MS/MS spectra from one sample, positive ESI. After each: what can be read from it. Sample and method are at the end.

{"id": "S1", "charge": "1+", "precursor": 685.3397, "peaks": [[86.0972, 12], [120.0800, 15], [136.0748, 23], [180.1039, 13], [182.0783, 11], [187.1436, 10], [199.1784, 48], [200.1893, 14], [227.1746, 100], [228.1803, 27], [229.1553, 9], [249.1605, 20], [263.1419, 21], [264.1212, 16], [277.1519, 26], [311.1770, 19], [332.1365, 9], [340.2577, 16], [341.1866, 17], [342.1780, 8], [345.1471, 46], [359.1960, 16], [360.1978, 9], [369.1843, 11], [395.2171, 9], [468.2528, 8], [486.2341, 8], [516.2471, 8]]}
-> Ion C37H43F2N8O3+; neutral C37H42F2N8O3, RDBE 20; structure open. Eluted at 4.3 min.
Fragment ions: 86.0972: C5H12N+; 120.0800: C8H10N+; 180.1039: C7H15FNO3+; 187.1436: C9H19N2O2+; 342.1780: C20H22F2N3+

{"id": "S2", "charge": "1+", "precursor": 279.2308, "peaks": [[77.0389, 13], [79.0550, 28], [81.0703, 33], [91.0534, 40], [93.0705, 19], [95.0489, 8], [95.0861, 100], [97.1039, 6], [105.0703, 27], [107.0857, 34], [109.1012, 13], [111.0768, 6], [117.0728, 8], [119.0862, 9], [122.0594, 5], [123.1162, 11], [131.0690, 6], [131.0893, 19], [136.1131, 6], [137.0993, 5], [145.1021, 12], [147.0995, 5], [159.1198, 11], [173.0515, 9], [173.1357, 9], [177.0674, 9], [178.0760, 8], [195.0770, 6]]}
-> Composition C18H31O2+; not identified further. Likely class: Fatty Acyls. Eluted at 6.8 min.
Fragment ions: 77.0389: C6H5+; 79.0550: C6H7+; 81.0703: C6H9+; 91.0534: C7H7+; 93.0705: C7H9+; 95.0489: C6H7O+; 95.0861: C7H11+; 105.0703: C8H9+; 107.0857: C8H11+; 109.1012: C8H13+; 119.0862: C9H11+; 123.1162: C9H15+

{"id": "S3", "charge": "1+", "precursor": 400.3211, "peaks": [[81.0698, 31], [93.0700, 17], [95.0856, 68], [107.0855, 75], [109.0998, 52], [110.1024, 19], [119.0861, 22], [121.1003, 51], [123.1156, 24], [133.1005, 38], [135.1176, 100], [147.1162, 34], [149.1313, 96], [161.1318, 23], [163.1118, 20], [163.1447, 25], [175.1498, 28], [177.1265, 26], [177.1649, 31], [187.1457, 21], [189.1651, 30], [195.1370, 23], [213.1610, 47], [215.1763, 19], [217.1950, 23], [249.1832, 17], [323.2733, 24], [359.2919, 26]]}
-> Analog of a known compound (CC(CCC(=O)O)C1CCC2C3CCC4CC(NCC(=O)O)CCC4(C)C3CCC12C); mass difference -34.0055, -H2O2. (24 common, 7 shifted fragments) That gives C26H41NO2 ([M+H]+). The scaffold is a hypothesis. Eluted at 7.2 min.
Fragment ions: 81.0698: C6H9+; 93.0700: C7H9+; 95.0856: C7H11+; 107.0855: C8H11+; 119.0861: C9H11+; 121.1003: C9H13+; 123.1156: C9H15+; 133.1005: C10H13+; 135.1176: C10H15+; 147.1162: C11H15+; 149.1313: C11H17+; 161.1318: C12H17+; 163.1118: C11H15O+; 177.1265: C12H17O+; 195.1370: C12H19O2+; 217.1950: C16H25+; 249.1832: C16H25O2+; 323.2733: C24H35+ (C2H7NO2 lost); 359.2919: C24H39O2+ (C2H3N lost)

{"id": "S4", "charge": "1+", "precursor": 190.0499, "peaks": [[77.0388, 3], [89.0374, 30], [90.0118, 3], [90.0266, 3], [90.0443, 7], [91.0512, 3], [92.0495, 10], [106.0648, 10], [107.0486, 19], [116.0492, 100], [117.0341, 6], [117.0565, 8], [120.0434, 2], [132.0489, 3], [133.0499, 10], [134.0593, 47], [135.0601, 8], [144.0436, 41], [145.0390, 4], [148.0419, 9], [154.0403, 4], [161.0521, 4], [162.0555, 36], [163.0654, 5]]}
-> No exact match. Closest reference: 3-Cyano-7-hydroxycoumarin, N#Cc1cc2ccc(O)cc2oc1=O ([M+H]+ 188.0342), shifted by +2.0157 (+H2). (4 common, 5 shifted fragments) So [M+H]+ of C10H7NO3. Suggests two more hydrogens (a reduced form). The link is tentative. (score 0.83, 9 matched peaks). Eluted at 2.8 min.
Fragment ions: 106.0648: C7H8N+ (C3O3 lost); 107.0486: C7H7O+ (C3HNO2 lost); 116.0492: C8H6N+ (C2H2O3 lost); 117.0341: C8H5O+ (C2H3NO2 lost); 134.0593: C8H8NO+ (C2O2 lost); 144.0436: C9H6NO+ (CH2O2 lost); 162.0555: C9H8NO2+ (CO lost)

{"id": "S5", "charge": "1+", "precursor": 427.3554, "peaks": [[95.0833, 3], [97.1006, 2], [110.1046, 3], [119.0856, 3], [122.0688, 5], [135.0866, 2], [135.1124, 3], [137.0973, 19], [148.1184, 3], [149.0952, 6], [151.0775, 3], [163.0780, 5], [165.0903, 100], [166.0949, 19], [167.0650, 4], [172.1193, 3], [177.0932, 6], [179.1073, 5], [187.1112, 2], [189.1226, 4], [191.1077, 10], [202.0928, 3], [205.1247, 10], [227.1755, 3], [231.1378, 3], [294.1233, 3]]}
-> Composition C29H47O2+; not identified further. This ion alone may not settle the call. Eluted at 9.1 min.
Fragment ions: 149.0952: C10H13O+; 165.0903: C10H13O2+; 179.1073: C11H15O2+

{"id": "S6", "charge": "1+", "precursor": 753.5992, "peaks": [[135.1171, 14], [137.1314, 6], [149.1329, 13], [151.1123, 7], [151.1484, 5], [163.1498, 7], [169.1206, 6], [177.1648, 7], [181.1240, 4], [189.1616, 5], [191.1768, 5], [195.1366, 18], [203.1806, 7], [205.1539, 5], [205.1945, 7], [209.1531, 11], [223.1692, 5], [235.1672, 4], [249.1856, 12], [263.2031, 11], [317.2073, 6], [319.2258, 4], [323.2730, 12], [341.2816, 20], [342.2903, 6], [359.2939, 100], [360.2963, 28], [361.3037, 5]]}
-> Composition C48H81O6+; not identified further. Likely class: Steroids and steroid derivatives. Eluted at 7.1 min.
Fragment ions: 135.1171: C10H15+; 137.1314: C10H17+; 149.1329: C11H17+; 151.1123: C10H15O+; 151.1484: C11H19+; 195.1366: C12H19O2+; 205.1945: C15H25+; 209.1531: C13H21O2+; 223.1692: C14H23O2+; 249.1856: C16H25O2+; 319.2258: C20H31O3+; 323.2730: C24H35+; 341.2816: C24H37O+; 359.2939: C24H39O2+

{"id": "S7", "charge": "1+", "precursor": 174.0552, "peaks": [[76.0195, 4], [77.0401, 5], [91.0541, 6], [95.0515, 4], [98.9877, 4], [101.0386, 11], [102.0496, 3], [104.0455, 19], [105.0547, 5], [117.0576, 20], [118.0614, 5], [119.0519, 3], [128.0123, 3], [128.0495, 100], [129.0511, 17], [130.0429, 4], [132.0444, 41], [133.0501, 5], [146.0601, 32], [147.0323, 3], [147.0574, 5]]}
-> Composition C10H8NO2+; not identified further. Likely class: Indoles and derivatives. Eluted at 3.2 min.
Fragment ions: 91.0541: C7H7+ (C3HNO2 lost); 101.0386: C8H5+ (C2H3NO2 lost); 117.0576: C8H7N+•; 128.0495: C9H6N+ (CH2O2 lost); 132.0444: C8H6NO+ (C2H2O lost); 146.0601: C9H8NO+ (CO lost)
Chance of each structure for C10H9NO3 [M+H-H2O]+: 0.30 (2-oxo-2,3-dihydro-1H-indol-3-yl)acetic acid, O=C(O)CC1C(O)=Nc2ccccc21; 0.70 not listed

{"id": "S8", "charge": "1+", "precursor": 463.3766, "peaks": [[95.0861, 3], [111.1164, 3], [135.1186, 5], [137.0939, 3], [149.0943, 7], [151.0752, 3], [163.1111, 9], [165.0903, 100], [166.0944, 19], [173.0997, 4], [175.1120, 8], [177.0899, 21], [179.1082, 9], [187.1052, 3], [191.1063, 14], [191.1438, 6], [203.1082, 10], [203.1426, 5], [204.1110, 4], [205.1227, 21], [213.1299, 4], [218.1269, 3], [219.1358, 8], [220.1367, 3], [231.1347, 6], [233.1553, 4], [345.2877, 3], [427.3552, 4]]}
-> Ion C29H51O4+, likely [M+H]+ of C29H50O4; structure open. Likely class: Prenol lipids. Eluted at 8.4 min.
Fragment ions: 163.1111: C11H15O+; 165.0903: C10H13O2+; 175.1120: C12H15O+; 177.0899: C11H13O2+; 191.1063: C12H15O2+; 191.1438: C13H19O+; 203.1426: C14H19O+; 205.1227: C13H17O2+; 427.3552: C29H47O2+ (2 H2O lost)
Chance of each structure for C29H50O4 [M+H]+: 0.22 Cc1c(C)c2c(c(C)c1O)CCC(C)(CCCC(C)CCCC(C)(O)CCCC(C)(C)O)O2; 0.05 Cc1c(C)c2c(c(C)c1O)CCC(C)(CCCC(C)CC(O)CC(C)CCCC(C)(C)O)O2; 0.04 CC1=C(C)C(=O)C(CCC(C)(O)CCCC(C)CCCC(C)CCCC(C)CO)=C(C)C1=O; 0.69 not listed

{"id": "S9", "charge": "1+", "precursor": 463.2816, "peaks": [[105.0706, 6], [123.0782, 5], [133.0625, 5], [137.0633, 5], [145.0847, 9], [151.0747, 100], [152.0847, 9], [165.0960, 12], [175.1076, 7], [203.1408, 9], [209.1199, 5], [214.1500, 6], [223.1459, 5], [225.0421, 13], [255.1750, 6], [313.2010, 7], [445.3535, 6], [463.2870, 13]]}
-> Composition C28H40NaO4+; not identified further. This ion alone may not settle the call. Eluted at 7.9 min.
Fragment ions: 105.0706: C8H9+; 123.0782: C6H12NaO+; 133.0625: C7H10NaO+; 145.0847: C7H13O3+; 151.0747: C9H11O2+; 203.1408: C12H20NaO+; 255.1750: C18H23O+

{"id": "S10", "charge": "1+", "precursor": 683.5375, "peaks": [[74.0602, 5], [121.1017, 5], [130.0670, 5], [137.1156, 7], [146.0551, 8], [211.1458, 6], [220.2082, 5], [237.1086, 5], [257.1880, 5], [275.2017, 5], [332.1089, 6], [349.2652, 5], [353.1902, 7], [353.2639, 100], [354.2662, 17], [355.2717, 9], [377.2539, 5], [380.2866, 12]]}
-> Composition C38H76NaO8+; not identified further. Eluted at 8.2 min.
Fragment ions: 121.1017: C9H13+; 275.2017: C18H27O2+; 353.2639: C19H38NaO4+; 377.2539: C19H37O7+

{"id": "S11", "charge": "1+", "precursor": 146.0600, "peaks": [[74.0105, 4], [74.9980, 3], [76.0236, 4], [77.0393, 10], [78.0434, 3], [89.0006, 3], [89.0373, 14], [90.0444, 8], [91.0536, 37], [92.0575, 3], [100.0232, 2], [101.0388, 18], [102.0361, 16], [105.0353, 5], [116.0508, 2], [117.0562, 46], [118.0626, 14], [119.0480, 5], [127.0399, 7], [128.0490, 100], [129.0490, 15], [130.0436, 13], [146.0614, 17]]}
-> Composition C9H8NO+; not identified further. Possibly formed in the source. Eluted at 3.2 min.
Fragment ions: 77.0393: C6H5+ (C3H3NO lost); 91.0536: C7H7+ (C2HNO lost); 101.0388: C8H5+ (CH3NO lost); 117.0562: C8H7N+•; 119.0480: C8H7O+ (HCN lost); 128.0490: C9H6N+ (H2O lost); 146.0614: C9H8NO+ (precursor)

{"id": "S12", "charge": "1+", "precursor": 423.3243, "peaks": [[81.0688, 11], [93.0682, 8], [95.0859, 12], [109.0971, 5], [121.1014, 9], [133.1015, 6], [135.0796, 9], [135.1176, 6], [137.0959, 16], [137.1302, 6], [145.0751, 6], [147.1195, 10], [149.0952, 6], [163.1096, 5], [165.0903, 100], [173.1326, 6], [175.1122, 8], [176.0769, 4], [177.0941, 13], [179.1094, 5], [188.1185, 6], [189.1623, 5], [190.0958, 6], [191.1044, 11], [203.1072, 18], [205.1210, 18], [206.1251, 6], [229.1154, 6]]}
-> Composition C29H43O2+; not identified further. Eluted at 9.8 min.
Fragment ions: 81.0688: C6H9+; 95.0859: C7H11+; 121.1014: C9H13+; 133.1015: C10H13+; 135.0796: C9H11O+; 135.1176: C10H15+; 137.0959: C9H13O+; 149.0952: C10H13O+; 165.0903: C10H13O2+; 173.1326: C13H17+; 175.1122: C12H15O+; 189.1623: C14H21+; 203.1072: C13H15O2+; 205.1210: C13H17O2+

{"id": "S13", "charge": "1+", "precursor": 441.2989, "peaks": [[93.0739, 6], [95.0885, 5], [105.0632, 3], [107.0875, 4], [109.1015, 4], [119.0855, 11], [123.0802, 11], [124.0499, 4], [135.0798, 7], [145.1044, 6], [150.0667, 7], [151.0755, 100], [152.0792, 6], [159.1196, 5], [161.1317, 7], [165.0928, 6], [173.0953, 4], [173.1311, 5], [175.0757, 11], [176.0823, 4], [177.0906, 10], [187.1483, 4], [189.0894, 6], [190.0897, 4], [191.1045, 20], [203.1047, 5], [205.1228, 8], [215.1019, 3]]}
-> Ion C28H41O4+, likely [M+H]+ of C28H40O4; structure open. Likely class: Prenol lipids. Eluted at 7.9 min.
Fragment ions: 119.0855: C9H11+; 123.0802: C8H11O+; 135.0798: C9H11O+; 151.0755: C9H11O2+; 161.1317: C12H17+; 173.0953: C12H13O+; 173.1311: C13H17+; 175.0757: C11H11O2+; 177.0906: C11H13O2+; 205.1228: C13H17O2+
Chance of each structure for C28H40O4 [M+H]+: 0.14 13'-carboxy-gamma-tocotrienol, CC(=CCCC(C)=CCCC1(C)CCc2cc(O)c(C)c(C)c2O1)CCC=C(C)C(=O)O; 0.13 CC(=CCCC(C)=CCCC1(C)CCc2c(C)c(O)cc(C)c2O1)CCC=C(C)C(=O)O; 0.73 not listed

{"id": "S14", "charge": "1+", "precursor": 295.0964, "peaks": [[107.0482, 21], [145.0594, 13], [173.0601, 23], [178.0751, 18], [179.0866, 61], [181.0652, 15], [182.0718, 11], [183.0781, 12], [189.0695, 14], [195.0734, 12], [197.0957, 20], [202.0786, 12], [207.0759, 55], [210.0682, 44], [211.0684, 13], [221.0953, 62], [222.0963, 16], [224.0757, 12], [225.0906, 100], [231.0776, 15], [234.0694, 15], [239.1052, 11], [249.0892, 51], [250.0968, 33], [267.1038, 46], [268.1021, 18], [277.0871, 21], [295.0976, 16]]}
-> Composition C18H15O4+; not identified further. Eluted at 4.1 min.
Fragment ions: 107.0482: C7H7O+; 173.0601: C11H9O2+; 181.0652: C13H9O+; 182.0718: C13H10O+•; 189.0695: C15H9+; 197.0957: C14H13O+ (C4H2O3 lost); 202.0786: C16H10+•; 210.0682: C14H10O2+•; 221.0953: C16H13O+ (C2H2O3 lost); 225.0906: C15H13O2+ (C3H2O2 lost); 239.1052: C16H15O2+ (C2O2 lost); 249.0892: C17H13O2+ (CH2O2 lost); 250.0968: C17H14O2+•; 277.0871: C18H13O3+ (H2O lost); 295.0976: C18H15O4+ (precursor)

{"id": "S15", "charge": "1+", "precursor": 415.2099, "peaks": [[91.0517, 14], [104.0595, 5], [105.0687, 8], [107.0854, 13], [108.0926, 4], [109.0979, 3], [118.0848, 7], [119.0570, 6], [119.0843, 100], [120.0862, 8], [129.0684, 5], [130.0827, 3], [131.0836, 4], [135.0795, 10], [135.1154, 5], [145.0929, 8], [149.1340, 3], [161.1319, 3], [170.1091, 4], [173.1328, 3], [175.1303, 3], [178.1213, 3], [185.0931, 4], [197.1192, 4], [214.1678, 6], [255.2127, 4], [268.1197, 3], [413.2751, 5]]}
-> Level 3: C22H32O6 | [M+Na]+ | CC(=O)OCC(=CC(=O)O)CCC1C(C=O)=CC(O)C2C(C)(C)CCCC12C or isomer. (Lipids and lipid-like molecules / Prenol lipids). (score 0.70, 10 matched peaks). Eluted at 6.0 min.
Fragment ions: 105.0687: C8H9+; 107.0854: C8H11+; 119.0843: C9H11+; 135.0795: C9H11O+

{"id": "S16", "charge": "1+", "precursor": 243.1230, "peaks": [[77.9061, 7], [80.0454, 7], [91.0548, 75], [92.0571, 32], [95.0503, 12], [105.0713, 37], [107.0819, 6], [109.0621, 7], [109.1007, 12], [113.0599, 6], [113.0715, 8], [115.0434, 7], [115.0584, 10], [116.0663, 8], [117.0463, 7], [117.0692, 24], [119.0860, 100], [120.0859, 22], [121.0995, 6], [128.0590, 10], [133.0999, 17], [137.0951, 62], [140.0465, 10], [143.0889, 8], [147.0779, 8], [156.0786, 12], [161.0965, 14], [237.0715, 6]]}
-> Composition C12H19O5+; not identified further. Eluted at 3.4 min.
Fragment ions: 91.0548: C7H7+; 109.1007: C8H13+; 113.0599: C6H9O2+; 117.0692: C9H9+; 119.0860: C9H11+; 137.0951: C9H13O+; 161.0965: C11H13O+ (CH6O4 lost)

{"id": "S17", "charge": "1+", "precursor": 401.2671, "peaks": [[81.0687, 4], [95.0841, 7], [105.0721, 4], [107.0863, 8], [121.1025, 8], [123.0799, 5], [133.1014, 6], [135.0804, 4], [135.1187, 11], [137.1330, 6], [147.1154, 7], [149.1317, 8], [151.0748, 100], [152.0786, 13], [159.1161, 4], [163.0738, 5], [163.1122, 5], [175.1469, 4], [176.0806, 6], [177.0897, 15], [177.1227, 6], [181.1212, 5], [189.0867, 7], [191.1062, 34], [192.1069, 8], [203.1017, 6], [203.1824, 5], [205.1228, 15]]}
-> Ion C25H37O4+, likely [M+H]+ of C25H36O4; structure open. Likely class: Prenol lipids. Eluted at 7.3 min.
Fragment ions: 107.0863: C8H11+; 123.0799: C8H11O+; 133.1014: C10H13+; 135.0804: C9H11O+; 137.1330: C10H17+; 149.1317: C11H17+; 151.0748: C9H11O2+; 159.1161: C12H15+; 163.1122: C11H15O+; 175.1469: C13H19+; 177.0897: C11H13O2+; 181.1212: C11H17O2+; 191.1062: C12H15O2+; 205.1228: C13H17O2+
Chance of each structure for C25H36O4 [M+H]+: 0.51 11'-carboxy-gamma-tocotrienol, CC(=CCCC1(C)CCc2cc(O)c(C)c(C)c2O1)CCC=C(C)CCC(=O)O; 0.49 not listed

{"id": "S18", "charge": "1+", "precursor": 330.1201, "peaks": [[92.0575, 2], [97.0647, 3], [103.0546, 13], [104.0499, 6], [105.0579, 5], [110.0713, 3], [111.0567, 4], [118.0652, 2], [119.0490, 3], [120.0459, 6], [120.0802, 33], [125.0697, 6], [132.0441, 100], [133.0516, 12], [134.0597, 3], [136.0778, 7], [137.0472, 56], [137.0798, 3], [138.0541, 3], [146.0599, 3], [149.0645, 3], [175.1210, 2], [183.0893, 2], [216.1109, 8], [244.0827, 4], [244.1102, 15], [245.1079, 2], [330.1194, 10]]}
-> Composition C15H16N5O4+; not identified further. Eluted at 3.0 min.
Fragment ions: 103.0546: C8H7+; 104.0499: C7H6N+; 120.0802: C8H10N+; 132.0441: C8H6NO+; 137.0472: C7H7NO2+•; 330.1194: C15H16N5O4+ (precursor)

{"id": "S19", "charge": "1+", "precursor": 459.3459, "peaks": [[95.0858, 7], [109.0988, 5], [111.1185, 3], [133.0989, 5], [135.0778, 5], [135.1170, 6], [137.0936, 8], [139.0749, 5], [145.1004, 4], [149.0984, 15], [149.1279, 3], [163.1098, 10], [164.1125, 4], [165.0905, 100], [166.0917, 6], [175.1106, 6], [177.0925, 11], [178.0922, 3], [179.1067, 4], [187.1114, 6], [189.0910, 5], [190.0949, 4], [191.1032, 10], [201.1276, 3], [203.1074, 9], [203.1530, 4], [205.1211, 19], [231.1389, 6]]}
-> Composition C29H47O4+; not identified further. Likely class: Prenol lipids. Eluted at 8.2 min.
Fragment ions: 95.0858: C7H11+; 135.1170: C10H15+; 139.0749: C8H11O2+; 165.0905: C10H13O2+; 175.1106: C12H15O+; 179.1067: C11H15O2+; 187.1114: C13H15O+; 189.0910: C12H13O2+; 203.1074: C13H15O2+; 205.1211: C13H17O2+; 231.1389: C15H19O2+

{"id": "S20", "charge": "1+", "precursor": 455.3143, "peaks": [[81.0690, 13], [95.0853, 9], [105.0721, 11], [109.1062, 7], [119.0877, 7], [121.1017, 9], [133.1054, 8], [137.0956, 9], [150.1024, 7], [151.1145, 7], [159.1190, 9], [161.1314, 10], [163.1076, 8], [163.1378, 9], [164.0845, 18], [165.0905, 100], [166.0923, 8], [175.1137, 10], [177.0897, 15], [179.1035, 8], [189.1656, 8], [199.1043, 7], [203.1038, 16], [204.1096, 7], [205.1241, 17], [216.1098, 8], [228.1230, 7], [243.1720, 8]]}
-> Composition C29H43O4+; not identified further. Eluted at 8.3 min.
Fragment ions: 81.0690: C6H9+; 95.0853: C7H11+; 121.1017: C9H13+; 137.0956: C9H13O+; 161.1314: C12H17+; 165.0905: C10H13O2+; 177.0897: C11H13O2+
Chance of each structure for C29H42O4 [M+H]+: 0.15 13'-carboxy-alpha-tocotrienol, CC(=CCCC(C)=CCCC1(C)CCc2c(C)c(O)c(C)c(C)c2O1)CCC=C(C)C(=O)O; 0.85 not listed

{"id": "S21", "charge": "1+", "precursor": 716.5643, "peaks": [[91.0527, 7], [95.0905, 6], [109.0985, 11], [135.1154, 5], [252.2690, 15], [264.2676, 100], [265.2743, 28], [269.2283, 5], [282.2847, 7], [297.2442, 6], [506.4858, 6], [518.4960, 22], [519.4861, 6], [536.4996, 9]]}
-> [M+H]+ of HexCer 34:1;O3, C40H77NO9. Eluted at 10.3 min.
Fragment ions: 252.2690: C17H34N+; 264.2676: C18H34N+; 536.4996: C34H66NO3+

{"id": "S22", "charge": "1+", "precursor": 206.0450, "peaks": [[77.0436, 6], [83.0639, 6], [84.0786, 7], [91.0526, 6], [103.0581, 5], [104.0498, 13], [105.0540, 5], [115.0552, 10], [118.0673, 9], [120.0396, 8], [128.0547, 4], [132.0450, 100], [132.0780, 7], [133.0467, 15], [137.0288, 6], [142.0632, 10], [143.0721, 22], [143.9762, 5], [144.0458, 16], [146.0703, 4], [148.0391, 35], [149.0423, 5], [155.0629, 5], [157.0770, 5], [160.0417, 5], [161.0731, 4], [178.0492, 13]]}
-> Composition C10H8NO4+; not identified further. Eluted at 2.6 min.
Fragment ions: 104.0498: C7H6N+; 132.0450: C8H6NO+ (C2H2O3 lost); 148.0391: C8H6NO2+ (C2H2O2 lost); 178.0492: C9H8NO3+ (CO lost)
Chance of each structure for C10H7NO4 [M+H]+: 0.10 xanthurenic acid, O=C(O)c1cc(O)c2cccc(O)c2n1; 0.03 8-hydroxy-1-oxidoquinolin-1-ium-2-carboxylic acid, O=C(O)c1ccc2cccc(O)c2[n+]1[O-]; 0.87 not listed

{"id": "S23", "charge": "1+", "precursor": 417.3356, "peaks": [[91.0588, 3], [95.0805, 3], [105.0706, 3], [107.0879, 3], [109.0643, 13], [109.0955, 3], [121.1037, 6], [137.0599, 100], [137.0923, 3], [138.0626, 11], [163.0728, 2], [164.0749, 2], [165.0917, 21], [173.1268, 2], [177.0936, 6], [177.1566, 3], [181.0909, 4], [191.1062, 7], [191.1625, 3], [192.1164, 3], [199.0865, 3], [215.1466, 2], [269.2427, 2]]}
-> Composition C27H45O3+; not identified further. Eluted at 7.6 min.
Fragment ions: 109.0643: C7H9O+; 137.0599: C8H9O2+; 165.0917: C10H13O2+; 191.1062: C12H15O2+
Chance of each structure for C27H46O4 [M+H-H2O]+: 0.29 [16]-Gingerol, CCCCCCCCCCCCCCCC(O)CC(=O)CCc1ccc(O)c(OC)c1; 0.71 not listed

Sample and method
Source: Mus musculus
MS platform: maXis
Preparation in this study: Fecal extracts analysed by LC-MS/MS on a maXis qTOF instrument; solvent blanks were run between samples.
This injection: time: before antibiotics; method: maXis qTOF, LC-MS/MS; material: feces; treatment: antibiotics (ampicillin, vancomycin, neomycin, metronidazole) and bile acid gavage
Project: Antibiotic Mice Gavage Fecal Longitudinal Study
